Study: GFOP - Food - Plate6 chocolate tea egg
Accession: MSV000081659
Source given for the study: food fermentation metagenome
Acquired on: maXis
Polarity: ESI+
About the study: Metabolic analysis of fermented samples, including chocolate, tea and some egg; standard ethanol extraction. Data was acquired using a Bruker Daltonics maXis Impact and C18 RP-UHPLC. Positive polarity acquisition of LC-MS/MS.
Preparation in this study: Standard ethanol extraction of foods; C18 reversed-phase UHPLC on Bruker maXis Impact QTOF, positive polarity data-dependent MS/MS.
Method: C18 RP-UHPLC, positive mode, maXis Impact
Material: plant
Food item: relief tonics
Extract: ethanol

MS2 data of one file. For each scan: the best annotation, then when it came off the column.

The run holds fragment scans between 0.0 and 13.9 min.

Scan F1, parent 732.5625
large: m/z 552.4996 [C34H66NO4+],570.5083 [C34H68NO5+]
medium: m/z 553.5029,280.2637 [C18H34NO+],262.2535 [C18H32N+],298.2739 [C18H36NO2+],571.5121,534.4885 [C34H64NO3+],272.2596 [C16H34NO2+]
small: m/z 535.4902,263.2379 [C18H31O+],281.2678,316.2859 [C18H38NO3+],554.5036
ID: Ion C40H78NO10+, likely [M+H]+ of C40H77NO10; structure open. Elutes at 9.69 min.

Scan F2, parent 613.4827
large: m/z 613.4825 [precursor],335.2584 [C21H35O3+]
medium: m/z 261.2208 [C18H29O+],595.4729 [C39H63O4+ (H2O lost)],135.1173 [C10H15+],259.2053 [C18H27O+],336.2613,337.2732 [C21H37O3+]
small: m/z 133.1010 [C10H13+],109.1015 [C8H13+],147.1166 [C11H15+],149.1319 [C11H17+],161.1330 [C12H17+],173.1331 [C13H17+]
ID: The ion is C39H65O5+. Elutes at 9.60 min.

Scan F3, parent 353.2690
large: m/z 261.2213 [C18H29O+ (C3H8O3 lost)],135.1173 [C10H15+],121.1010 [C9H13+],95.0866 [C7H11+],107.0862 [C8H11+],149.1330 [C11H17+]
medium: m/z 131.0859 [C10H11+],133.1006 [C10H13+],81.0711,145.1023 [C11H13+],109.1021 [C8H13+],93.0703 [C7H9+],173.1322 [C13H17+],161.1326 [C12H17+]
ID: The ion is C21H37O4+. Class: Fatty Acyls. Elutes at 6.87 min.

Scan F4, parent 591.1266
large: m/z 307.0583 [C16H12NaO5+]
medium: m/z 308.0630,285.0761 [C16H13O5+]
small: m/z 377.0585,325.0663,333.2039
ID: The ion is C32H24NaO10+. Elutes at 5.87 min.

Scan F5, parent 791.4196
large: m/z 407.2047 [C20H32NaO7+],305.1362 [C15H22NaO5+]
medium: m/z 408.2080,306.1394
ID: The ion is C40H64NaO14+. Elutes at 5.94 min.

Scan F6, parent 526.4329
large: m/z 133.0860,327.2013 [C14H31O8+]
medium: m/z 89.0607,177.1121,328.2047
small: m/z 134.0857,221.1402,283.1707
ID: Ion C27H60NO8+, likely [M+NH4]+ of C27H56O8; structure open. Elutes at 8.13 min.
Candidates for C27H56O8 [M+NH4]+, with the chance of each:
CCCCCCCCCCCCCOCCOCCOCCOCCOCCOCCOCCO 19%
CCCCCCCCCCCC(C)OCCOCCOCCOCCOCCOCCOCCO (in silico) 10%
other 71%

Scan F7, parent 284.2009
large: m/z 128.0626 [C10H8+•],129.0689,115.0539 [C9H7+]
medium: m/z 155.0613,141.0688,284.1988 [precursor],105.0708 [C8H9+],142.0759,91.0542 [C7H7+],131.0852 [C10H11+],103.0552 [C8H7+],143.0846,155.0856 [C12H11+],117.0702 [C9H9+]
ID: The ion is C19H26NO+. Elutes at 6.23 min.

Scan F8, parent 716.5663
large: m/z 536.5045 [C34H66NO3+],537.5087
medium: m/z 554.5131,282.2785 [C18H36NO+],264.2675,272.2573,555.5190
small: m/z 575.5050 [C37H67O4+],518.4941 [C34H64NO2+],538.5134,283.2803,247.2433 [C18H31+]
ID: Ion C40H78NO9+, likely [M+H]+ of C40H77NO9; structure open. Elutes at 10.11 min.

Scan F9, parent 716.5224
large: m/z 575.5048 [C37H67O4+],576.5081
medium: m/z 577.5154
small: m/z 306.2784,239.2373 [C16H31O+],263.2382 [C18H31O+],95.0864 [C7H11+],337.2807,313.2777
ID: PE 34:2, C39H74NO8P, [M+H]+; phosphatidylethanolamine by its class-specific fragments. Elutes at 9.54 min.

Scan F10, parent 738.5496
large: m/z 738.5483 [precursor]
medium: m/z 601.5195 [C39H69O4+],597.4919,306.2780 [C18H37NNaO+]
small: m/z 598.4963 [C39H66O4+•],571.4738 [C37H63O4+],307.2848,602.5250,599.4978,120.9648,735.5231,619.4697,263.2419,313.2722
ID: Lipid HexCer 34:1;O3 (C40H77NO9, [M+Na]+); chains and positions are not fixed. Another ion of the same compound would help confirm this. Elutes at 10.12 min.

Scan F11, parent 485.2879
large: m/z 313.2739 [C19H37O3+]
medium: m/z 314.2766,155.0096 [C3H8O5P+]
small: m/z 98.9841,173.0219 [C3H10O6P+]
ID: [M+H]+ of LPG 16:0, C22H45O9P; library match, given at the level the spectrum supports. Elutes at 7.12 min.

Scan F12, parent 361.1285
large: m/z 197.0446 [C9H9O5+]
medium: m/z 191.0704 [C11H11O3+],182.0206 [C8H6O5+•]
small: m/z 198.0464,361.1280 [precursor],136.0155,200.0319
ID: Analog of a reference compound (COc1ccc(C=CC(=O)c2ccc(OC)cc2OC)c(OC)c1); mass difference +31.9898, +O2. Ion C19H21O7+, neutral C19H20O7. Reads as two more oxygens. Treat the relationship as a lead only. Elutes at 5.88 min.
